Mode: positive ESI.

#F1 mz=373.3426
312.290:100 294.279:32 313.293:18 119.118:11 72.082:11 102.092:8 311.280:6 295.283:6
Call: Formula C21H44N2O3 ([M+H]+), rings plus double bonds: 1. No structure assigned. RT = 236 s.
Annotated peaks: m/z 312.290 C19H38NO2+ (loss of C2H7NO); m/z 294.279 C19H36NO+ (loss of C2H9NO2); m/z 119.118 C5H15N2O+; m/z 102.092 C5H12NO+; m/z 72.082 C4H10N+

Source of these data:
Organism: Mus musculus
Acquired on: Q Exactive Plus
Study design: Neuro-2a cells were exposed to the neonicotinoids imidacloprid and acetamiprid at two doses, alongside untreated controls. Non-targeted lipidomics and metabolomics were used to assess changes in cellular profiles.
Sample: material: cells; treatment: acetamiprid; strain: Neuro-2a
Data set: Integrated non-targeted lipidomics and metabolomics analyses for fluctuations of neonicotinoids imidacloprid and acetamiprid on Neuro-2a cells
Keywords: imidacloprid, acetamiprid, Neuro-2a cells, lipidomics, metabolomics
